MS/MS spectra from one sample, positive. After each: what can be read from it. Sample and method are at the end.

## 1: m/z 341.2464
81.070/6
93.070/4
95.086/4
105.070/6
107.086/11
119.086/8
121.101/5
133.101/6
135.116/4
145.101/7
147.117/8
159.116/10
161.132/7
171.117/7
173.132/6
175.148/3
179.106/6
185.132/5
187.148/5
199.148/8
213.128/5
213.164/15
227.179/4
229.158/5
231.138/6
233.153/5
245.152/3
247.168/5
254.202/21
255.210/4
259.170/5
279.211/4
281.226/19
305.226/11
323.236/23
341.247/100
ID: The ion is C23H33O2+. Likely class: Steroids and steroid derivatives. Elutes at 12.3 min.
Peaks:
341.247: C23H33O2+ precursor
323.236: C23H31O+
305.226: C23H29+
281.226: C21H29+
279.211: C21H27+
259.170: C17H23O2+
255.210: C19H27+
254.202: C19H26+•
247.168: C16H23O2+
233.153: C15H21O2+
231.138: C15H19O2+
229.158: C16H21O+
227.179: C17H23+
213.164: C16H21+
199.148: C15H19+
187.148: C14H19+
185.132: C14H17+
179.106: C11H15O2+
175.148: C13H19+
173.132: C13H17+
171.117: C13H15+
161.132: C12H17+
159.116: C12H15+
147.117: C11H15+
145.101: C11H13+
135.116: C10H15+
133.101: C10H13+
121.101: C9H13+
119.086: C9H11+
107.086: C8H11+
105.070: C8H9+
95.086: C7H11+
93.070: C7H9+
81.070: C6H9+

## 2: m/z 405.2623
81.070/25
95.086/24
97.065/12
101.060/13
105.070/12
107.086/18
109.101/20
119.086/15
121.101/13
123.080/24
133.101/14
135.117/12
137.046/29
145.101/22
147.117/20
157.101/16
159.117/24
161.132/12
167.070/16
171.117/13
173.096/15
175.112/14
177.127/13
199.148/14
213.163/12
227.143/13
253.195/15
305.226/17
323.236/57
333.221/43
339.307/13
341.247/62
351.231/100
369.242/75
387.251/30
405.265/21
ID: Ion C24H37O5+, likely [M+H]+ of C24H36O5; structure open. Likely class: Steroids and steroid derivatives. Elutes at 12.4 min.
Peaks:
405.265: C24H37O5+ precursor
369.242: C24H33O3+
351.231: C24H31O2+
341.247: C23H33O2+
333.221: C24H29O+
305.226: C23H29+
253.195: C19H25+
227.143: C16H19O+
213.163: C16H21+
199.148: C15H19+
177.127: C12H17O+
175.112: C12H15O+
173.096: C12H13O+
171.117: C13H15+
167.070: C9H11O3+
161.132: C12H17+
159.117: C12H15+
157.101: C12H13+
147.117: C11H15+
145.101: C11H13+
135.117: C10H15+
133.101: C10H13+
123.080: C8H11O+
121.101: C9H13+
119.086: C9H11+
109.101: C8H13+
107.086: C8H11+
105.070: C8H9+
101.060: C5H9O2+
97.065: C6H9O+
95.086: C7H11+
81.070: C6H9+

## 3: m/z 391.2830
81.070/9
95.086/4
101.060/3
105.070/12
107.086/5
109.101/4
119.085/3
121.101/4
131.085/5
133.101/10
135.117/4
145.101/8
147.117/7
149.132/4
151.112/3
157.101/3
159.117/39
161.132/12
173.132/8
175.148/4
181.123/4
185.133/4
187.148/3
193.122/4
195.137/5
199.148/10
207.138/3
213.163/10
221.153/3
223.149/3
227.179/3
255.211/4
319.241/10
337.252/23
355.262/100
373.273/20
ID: Ion C24H39O4+, likely [M+H]+ of C24H38O4; structure open. Likely class: Steroids and steroid derivatives. Elutes at 12.4 min.
Peaks:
373.273: C24H37O3+
355.262: C24H35O2+
337.252: C24H33O+
319.241: C24H31+
213.163: C16H21+
199.148: C15H19+
195.137: C12H19O2+
193.122: C12H17O2+
173.132: C13H17+
161.132: C12H17+
159.117: C12H15+
149.132: C11H17+
147.117: C11H15+
145.101: C11H13+
135.117: C10H15+
133.101: C10H13+
131.085: C10H11+
107.086: C8H11+
105.070: C8H9+
95.086: C7H11+
81.070: C6H9+
Structure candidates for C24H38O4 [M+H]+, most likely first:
CC(CCC(=O)O)C1CCC2C3CC(=O)C4CC(O)CCC4(C)C3CCC12C 9%
3beta,7beta-Dihydroxychol-5-en-24-oic Acid, CC(CCC(=O)O)C1CCC2C3C(O)C=C4CC(O)CCC4(C)C3CCC12C 5%
other 86%

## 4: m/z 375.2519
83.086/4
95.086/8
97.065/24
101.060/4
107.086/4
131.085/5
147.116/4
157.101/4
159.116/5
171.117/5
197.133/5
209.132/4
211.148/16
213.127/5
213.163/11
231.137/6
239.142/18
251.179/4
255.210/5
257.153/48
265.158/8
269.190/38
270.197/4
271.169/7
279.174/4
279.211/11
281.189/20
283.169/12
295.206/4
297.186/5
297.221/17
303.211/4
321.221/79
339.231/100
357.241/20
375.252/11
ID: The ion is C23H35O4+. Likely class: Steroids and steroid derivatives. Elutes at 12.4 min.
Peaks:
375.252: C23H35O4+ precursor
339.231: C23H31O2+
321.221: C23H29O+
303.211: C23H27+
297.221: C21H29O+
297.186: C20H25O2+
281.189: C20H25O+
279.211: C21H27+
279.174: C20H23O+
271.169: C18H23O2+
269.190: C19H25O+
257.153: C17H21O2+
255.210: C19H27+
213.163: C16H21+
213.127: C15H17O+
211.148: C16H19+
197.133: C15H17+
171.117: C13H15+
159.116: C12H15+
157.101: C12H13+
147.116: C11H15+
131.085: C10H11+
107.086: C8H11+
97.065: C6H9O+
95.086: C7H11+
Structure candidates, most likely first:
CC(CC(=O)O)C1CCC2C3C(=O)CC4CC(O)CCC4(C)C3CC(O)C12C as [M+H-H2O]+ 22%
CC12CCC(O)CC1CCC1C2CC(O)C2(C)C(C3=CC(=O)OC3)CCC12 as [M+H]+ 7%
Digitoxigenin, CC12CCC(O)CC1CCC1C2CCC2(C)C(C3=CC(=O)OC3)CCC12O as [M+H]+ 4%
CC12CCC(O)CC1CC(=O)C1C2CC(O)C2(C)C(CCCC(=O)O)CCC12 as [M+H-H2O]+ 3%
other 64%

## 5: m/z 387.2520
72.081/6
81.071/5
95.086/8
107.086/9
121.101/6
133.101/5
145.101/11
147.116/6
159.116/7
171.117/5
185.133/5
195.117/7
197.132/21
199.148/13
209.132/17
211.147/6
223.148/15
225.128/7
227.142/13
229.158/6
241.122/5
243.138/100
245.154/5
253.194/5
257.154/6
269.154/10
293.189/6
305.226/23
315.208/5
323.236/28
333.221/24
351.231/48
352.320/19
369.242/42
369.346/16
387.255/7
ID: The ion is C24H35O4+. Likely class: Steroids and steroid derivatives. Possibly formed in the source. Elutes at 12.5 min.
Peaks:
387.255: C24H35O4+ precursor
369.242: C24H33O3+
351.231: C24H31O2+
333.221: C24H29O+
323.236: C23H31O+
305.226: C23H29+
269.154: C18H21O2+
257.154: C17H21O2+
253.194: C19H25+
245.154: C16H21O2+
243.138: C16H19O2+
241.122: C16H17O2+
229.158: C16H21O+
227.142: C16H19O+
225.128: C16H17O+
223.148: C17H19+
209.132: C16H17+
199.148: C15H19+
197.132: C15H17+
195.117: C15H15+
185.133: C14H17+
171.117: C13H15+
159.116: C12H15+
147.116: C11H15+
145.101: C11H13+
133.101: C10H13+
121.101: C9H13+
107.086: C8H11+
95.086: C7H11+
81.071: C6H9+

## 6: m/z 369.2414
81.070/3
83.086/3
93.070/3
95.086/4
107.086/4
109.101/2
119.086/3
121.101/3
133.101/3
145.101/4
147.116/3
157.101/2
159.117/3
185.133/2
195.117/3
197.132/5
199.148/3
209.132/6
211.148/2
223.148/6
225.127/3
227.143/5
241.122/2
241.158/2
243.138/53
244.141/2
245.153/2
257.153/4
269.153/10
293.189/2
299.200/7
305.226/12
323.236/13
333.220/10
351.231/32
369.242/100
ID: The ion is C24H33O3+. Likely class: Steroids and steroid derivatives. Possibly formed in the source. May be an in-source fragment of scan 5. Elutes at 12.5 min.
Peaks:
369.242: C24H33O3+ precursor
351.231: C24H31O2+
333.220: C24H29O+
323.236: C23H31O+
305.226: C23H29+
299.200: C20H27O2+
293.189: C21H25O+
269.153: C18H21O2+
257.153: C17H21O2+
245.153: C16H21O2+
243.138: C16H19O2+
241.158: C17H21O+
241.122: C16H17O2+
227.143: C16H19O+
225.127: C16H17O+
223.148: C17H19+
211.148: C16H19+
209.132: C16H17+
199.148: C15H19+
197.132: C15H17+
195.117: C15H15+
185.133: C14H17+
159.117: C12H15+
157.101: C12H13+
147.116: C11H15+
145.101: C11H13+
133.101: C10H13+
121.101: C9H13+
119.086: C9H11+
109.101: C8H13+
107.086: C8H11+
95.086: C7H11+
93.070: C7H9+
83.086: C6H11+
81.070: C6H9+

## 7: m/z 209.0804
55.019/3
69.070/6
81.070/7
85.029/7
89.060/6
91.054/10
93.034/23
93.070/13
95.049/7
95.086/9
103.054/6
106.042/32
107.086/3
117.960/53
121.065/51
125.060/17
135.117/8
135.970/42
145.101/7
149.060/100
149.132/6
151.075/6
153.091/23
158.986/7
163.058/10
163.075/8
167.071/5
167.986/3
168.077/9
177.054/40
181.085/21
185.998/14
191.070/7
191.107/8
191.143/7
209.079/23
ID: The ion is C11H13O4+. Elutes at 12.5 min.
Peaks:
209.079: C11H13O4+ precursor
191.070: C11H11O3+
181.085: C10H13O3+
177.054: C10H9O3+
167.071: C9H11O3+
163.075: C10H11O2+
153.091: C9H13O2+
151.075: C9H11O2+
149.060: C9H9O2+
125.060: C7H9O2+
121.065: C8H9O+
106.042: C7H6O+•
103.054: C8H7+
95.086: C7H11+
95.049: C6H7O+
93.070: C7H9+
93.034: C6H5O+
91.054: C7H7+
89.060: C4H9O2+
85.029: C4H5O2+
81.070: C6H9+
69.070: C5H9+

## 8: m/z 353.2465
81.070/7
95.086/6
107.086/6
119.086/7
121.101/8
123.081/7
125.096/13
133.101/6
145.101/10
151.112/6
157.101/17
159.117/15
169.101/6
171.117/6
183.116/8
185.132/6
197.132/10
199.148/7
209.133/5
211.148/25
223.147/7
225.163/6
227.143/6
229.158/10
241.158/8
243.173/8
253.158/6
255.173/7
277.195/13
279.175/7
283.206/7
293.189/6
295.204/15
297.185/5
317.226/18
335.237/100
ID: The ion is C24H33O2+. Likely class: Steroids and steroid derivatives. Elutes at 12.7 min.
Peaks:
335.237: C24H31O+
317.226: C24H29+
297.185: C20H25O2+
293.189: C21H25O+
283.206: C20H27O+
279.175: C20H23O+
277.195: C21H25+
255.173: C18H23O+
253.158: C18H21O+
243.173: C17H23O+
241.158: C17H21O+
229.158: C16H21O+
227.143: C16H19O+
225.163: C17H21+
223.147: C17H19+
211.148: C16H19+
209.133: C16H17+
199.148: C15H19+
197.132: C15H17+
185.132: C14H17+
183.116: C14H15+
171.117: C13H15+
169.101: C13H13+
159.117: C12H15+
157.101: C12H13+
151.112: C10H15O+
145.101: C11H13+
133.101: C10H13+
125.096: C8H13O+
123.081: C8H11O+
121.101: C9H13+
119.086: C9H11+
107.086: C8H11+
95.086: C7H11+
81.070: C6H9+

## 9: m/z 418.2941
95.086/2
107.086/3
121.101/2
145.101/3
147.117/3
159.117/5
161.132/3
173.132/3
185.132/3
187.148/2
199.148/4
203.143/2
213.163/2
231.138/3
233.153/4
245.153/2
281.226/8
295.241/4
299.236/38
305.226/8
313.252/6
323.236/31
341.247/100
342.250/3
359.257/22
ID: The ion is C25H40NO4+. Likely class: Steroids and steroid derivatives. Elutes at 12.8 min.
Peaks:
359.257: C23H35O3+
341.247: C23H33O2+
323.236: C23H31O+
313.252: C22H33O+
305.226: C23H29+
299.236: C21H31O+
295.241: C22H31+
281.226: C21H29+
159.117: C12H15+

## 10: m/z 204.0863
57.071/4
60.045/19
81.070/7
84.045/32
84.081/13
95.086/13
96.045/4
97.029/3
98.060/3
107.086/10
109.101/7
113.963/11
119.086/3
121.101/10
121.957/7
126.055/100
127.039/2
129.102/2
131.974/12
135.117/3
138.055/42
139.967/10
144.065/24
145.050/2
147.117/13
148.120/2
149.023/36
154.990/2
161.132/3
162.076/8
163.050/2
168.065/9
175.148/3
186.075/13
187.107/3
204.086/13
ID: The ion is C8H14NO5+. Likely class: Organooxygen compounds. Elutes at 13.0 min.
Peaks:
204.086: C8H14NO5+ precursor
186.075: C8H12NO4+
168.065: C8H10NO3+
162.076: C6H12NO4+
144.065: C6H10NO3+
138.055: C7H8NO2+
126.055: C6H8NO2+
95.086: C7H11+
84.081: C5H10N+
84.045: C4H6NO+
81.070: C6H9+
60.045: C2H6NO+

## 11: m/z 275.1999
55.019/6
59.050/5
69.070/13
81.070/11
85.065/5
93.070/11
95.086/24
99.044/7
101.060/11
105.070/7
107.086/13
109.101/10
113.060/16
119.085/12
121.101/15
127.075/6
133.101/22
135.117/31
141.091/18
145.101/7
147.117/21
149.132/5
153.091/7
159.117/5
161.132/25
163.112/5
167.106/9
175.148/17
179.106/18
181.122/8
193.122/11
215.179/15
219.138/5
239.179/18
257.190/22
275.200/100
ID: The ion is C18H27O2+. Elutes at 13.0 min.
Peaks:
275.200: C18H27O2+ precursor
257.190: C18H25O+
239.179: C18H23+
219.138: C14H19O2+
215.179: C16H23+
193.122: C12H17O2+
181.122: C11H17O2+
179.106: C11H15O2+
175.148: C13H19+
167.106: C10H15O2+
163.112: C11H15O+
161.132: C12H17+
159.117: C12H15+
153.091: C9H13O2+
149.132: C11H17+
147.117: C11H15+
145.101: C11H13+
141.091: C8H13O2+
135.117: C10H15+
133.101: C10H13+
127.075: C7H11O2+
121.101: C9H13+
119.085: C9H11+
113.060: C6H9O2+
109.101: C8H13+
107.086: C8H11+
105.070: C8H9+
101.060: C5H9O2+
99.044: C5H7O2+
95.086: C7H11+
93.070: C7H9+
85.065: C5H9O+
81.070: C6H9+
69.070: C5H9+
59.050: C3H7O+
55.019: C3H3O+

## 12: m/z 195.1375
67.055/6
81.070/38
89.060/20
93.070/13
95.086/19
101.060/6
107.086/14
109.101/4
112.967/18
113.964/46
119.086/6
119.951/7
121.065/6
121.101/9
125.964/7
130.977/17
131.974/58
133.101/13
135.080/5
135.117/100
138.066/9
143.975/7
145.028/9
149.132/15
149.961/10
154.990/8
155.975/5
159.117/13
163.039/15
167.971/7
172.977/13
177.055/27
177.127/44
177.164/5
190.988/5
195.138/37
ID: The ion is C12H19O2+. Elutes at 13.1 min.
Peaks:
195.138: C12H19O2+ precursor
177.127: C12H17O+
159.117: C12H15+
149.132: C11H17+
135.117: C10H15+
135.080: C9H11O+
133.101: C10H13+
121.101: C9H13+
121.065: C8H9O+
119.086: C9H11+
109.101: C8H13+
107.086: C8H11+
101.060: C5H9O2+
95.086: C7H11+
93.070: C7H9+
81.070: C6H9+
67.055: C5H7+

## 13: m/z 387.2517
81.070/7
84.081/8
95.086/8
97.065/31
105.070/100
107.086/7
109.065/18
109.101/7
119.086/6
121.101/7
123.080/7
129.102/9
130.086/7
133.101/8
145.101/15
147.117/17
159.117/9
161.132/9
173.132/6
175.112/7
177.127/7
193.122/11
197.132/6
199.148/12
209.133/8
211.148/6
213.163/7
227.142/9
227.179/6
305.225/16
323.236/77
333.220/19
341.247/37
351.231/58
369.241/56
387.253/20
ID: Ion C24H35O4+, likely [M+H]+ of C24H34O4; structure open. Likely class: Steroids and steroid derivatives. Elutes at 13.1 min.
Peaks:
387.253: C24H35O4+ precursor
369.241: C24H33O3+
351.231: C24H31O2+
341.247: C23H33O2+
323.236: C23H31O+
227.179: C17H23+
227.142: C16H19O+
213.163: C16H21+
211.148: C16H19+
209.133: C16H17+
199.148: C15H19+
197.132: C15H17+
193.122: C12H17O2+
177.127: C12H17O+
175.112: C12H15O+
173.132: C13H17+
161.132: C12H17+
159.117: C12H15+
147.117: C11H15+
145.101: C11H13+
133.101: C10H13+
123.080: C8H11O+
121.101: C9H13+
119.086: C9H11+
109.101: C8H13+
109.065: C7H9O+
107.086: C8H11+
105.070: C8H9+
97.065: C6H9O+
95.086: C7H11+
81.070: C6H9+
Structure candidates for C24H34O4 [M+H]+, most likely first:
3,12-Dioxochol-4-en-24-oic Acid, CC(CCC(=O)O)C1CCC2C3CCC4=CC(=O)CCC4(C)C3CC(=O)C12C 37%
CC12CCC(=O)C=C1CCC1C2CCC2(C)C1C1CCC1C2(O)CCC(=O)O 5%
other 58%

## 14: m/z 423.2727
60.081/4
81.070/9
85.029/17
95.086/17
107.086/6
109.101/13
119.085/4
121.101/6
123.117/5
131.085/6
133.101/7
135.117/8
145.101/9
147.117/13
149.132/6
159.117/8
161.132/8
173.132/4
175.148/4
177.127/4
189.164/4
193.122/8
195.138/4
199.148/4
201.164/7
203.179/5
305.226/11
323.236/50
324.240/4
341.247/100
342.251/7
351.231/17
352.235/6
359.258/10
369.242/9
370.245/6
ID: Ion C24H39O6+, likely [M+H]+ of C24H38O6; structure open. Elutes at 13.1 min.
Peaks:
369.242: C24H33O3+
359.258: C23H35O3+
351.231: C24H31O2+
341.247: C23H33O2+
323.236: C23H31O+
305.226: C23H29+
203.179: C15H23+
201.164: C15H21+
195.138: C12H19O2+
193.122: C12H17O2+
173.132: C13H17+
161.132: C12H17+
159.117: C12H15+
149.132: C11H17+
147.117: C11H15+
145.101: C11H13+
135.117: C10H15+
133.101: C10H13+
131.085: C10H11+
123.117: C9H15+
121.101: C9H13+
109.101: C8H13+
107.086: C8H11+
95.086: C7H11+
85.029: C4H5O2+
81.070: C6H9+
Structure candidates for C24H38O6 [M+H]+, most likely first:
CC(CCC(=O)O)C1CCC2C(C(=O)O)C(C3(C)CCCCC3C(=O)O)CCC12C 18%
CC(CCC(=O)O)C1CCC(C2CCC3CCCCC3(C)C2C(=O)O)C1(C)C(=O)O 8%
other 74%

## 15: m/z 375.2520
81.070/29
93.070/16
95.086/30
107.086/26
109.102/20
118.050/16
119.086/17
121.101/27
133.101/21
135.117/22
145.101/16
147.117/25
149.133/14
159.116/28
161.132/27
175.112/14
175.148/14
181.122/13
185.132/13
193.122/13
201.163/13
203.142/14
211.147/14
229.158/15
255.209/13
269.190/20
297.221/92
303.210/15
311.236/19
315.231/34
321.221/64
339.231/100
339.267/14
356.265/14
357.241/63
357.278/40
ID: The ion is C23H35O4+. Elutes at 13.1 min.
Peaks:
339.231: C23H31O2+
321.221: C23H29O+
297.221: C21H29O+
269.190: C19H25O+
229.158: C16H21O+
211.147: C16H19+
203.142: C14H19O+
201.163: C15H21+
193.122: C12H17O2+
185.132: C14H17+
181.122: C11H17O2+
175.148: C13H19+
175.112: C12H15O+
161.132: C12H17+
159.116: C12H15+
149.133: C11H17+
147.117: C11H15+
145.101: C11H13+
135.117: C10H15+
133.101: C10H13+
121.101: C9H13+
119.086: C9H11+
109.102: C8H13+
107.086: C8H11+
95.086: C7H11+
93.070: C7H9+
81.070: C6H9+
Structure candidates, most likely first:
CC(CC(=O)O)C1CCC2C3C(=O)CC4CC(=O)CCC4(C)C3CCC12C as [M+H]+ 7%
Calcitroate, C=C1C(=CC=C2CCCC3(C)C2CCC3C(C)CC(=O)O)CC(O)CC1O as [M+H]+ 4%
CC(CC(=O)O)C1CCC2C3C(O)CC4CC(=O)CCC4(C)C3CC(O)C12C as [M+H-H2O]+ 4%
other 85%

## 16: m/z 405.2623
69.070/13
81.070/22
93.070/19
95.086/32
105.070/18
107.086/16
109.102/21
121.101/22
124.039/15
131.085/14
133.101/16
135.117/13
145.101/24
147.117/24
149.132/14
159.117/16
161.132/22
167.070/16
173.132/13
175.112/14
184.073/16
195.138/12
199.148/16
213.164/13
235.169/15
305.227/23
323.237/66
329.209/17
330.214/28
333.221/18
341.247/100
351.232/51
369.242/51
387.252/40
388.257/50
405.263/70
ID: Ion C24H37O5+, likely [M+H]+ of C24H36O5; structure open. Likely class: Steroids and steroid derivatives. Elutes at 13.2 min.
Peaks:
405.263: C24H37O5+ precursor
387.252: C24H35O4+
369.242: C24H33O3+
351.232: C24H31O2+
341.247: C23H33O2+
333.221: C24H29O+
323.237: C23H31O+
305.227: C23H29+
235.169: C15H23O2+
213.164: C16H21+
199.148: C15H19+
195.138: C12H19O2+
184.073: C9H12O4+•
175.112: C12H15O+
173.132: C13H17+
167.070: C9H11O3+
161.132: C12H17+
159.117: C12H15+
149.132: C11H17+
147.117: C11H15+
145.101: C11H13+
135.117: C10H15+
133.101: C10H13+
131.085: C10H11+
121.101: C9H13+
109.102: C8H13+
107.086: C8H11+
105.070: C8H9+
95.086: C7H11+
93.070: C7H9+
81.070: C6H9+
69.070: C5H9+

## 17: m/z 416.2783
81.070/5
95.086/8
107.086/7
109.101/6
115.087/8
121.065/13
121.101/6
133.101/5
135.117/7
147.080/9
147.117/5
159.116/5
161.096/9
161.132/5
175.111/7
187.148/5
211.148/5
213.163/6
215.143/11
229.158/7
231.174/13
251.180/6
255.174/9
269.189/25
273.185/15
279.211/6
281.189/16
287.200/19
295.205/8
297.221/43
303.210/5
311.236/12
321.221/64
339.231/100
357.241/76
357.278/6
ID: The ion is C25H38NO4+. Elutes at 13.2 min.
Peaks:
357.278: C24H37O2+
357.241: C23H33O3+
339.231: C23H31O2+
321.221: C23H29O+
311.236: C22H31O+
297.221: C21H29O+
295.205: C21H27O+
287.200: C19H27O2+
281.189: C20H25O+
279.211: C21H27+
273.185: C18H25O2+
269.189: C19H25O+
255.174: C18H23O+
251.180: C19H23+
231.174: C16H23O+
229.158: C16H21O+
215.143: C15H19O+
213.163: C16H21+
211.148: C16H19+
187.148: C14H19+
175.111: C12H15O+
161.132: C12H17+
161.096: C11H13O+
159.116: C12H15+
147.117: C11H15+
147.080: C10H11O+
135.117: C10H15+
133.101: C10H13+
121.101: C9H13+
121.065: C8H9O+
109.101: C8H13+
107.086: C8H11+
95.086: C7H11+
81.070: C6H9+

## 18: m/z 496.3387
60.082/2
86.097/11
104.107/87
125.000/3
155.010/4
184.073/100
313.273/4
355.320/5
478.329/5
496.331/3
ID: Fragments are those of a lysophosphatidylcholine. Mass fits LPC 16:0, C24H50NO7P, as [M+H]+. Elutes at 13.2 min.
Peaks:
478.329: C24H49NO6P+
355.320: C22H43O3+
184.073: C5H15NO4P+
155.010: C3H8O5P+
104.107: C5H14NO+
86.097: C5H12N+

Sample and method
Sample origin: Mus musculus
Treatment: high-fat diet
Project: The effect of Hyperoside in High-fat Fed mus on Metabolism
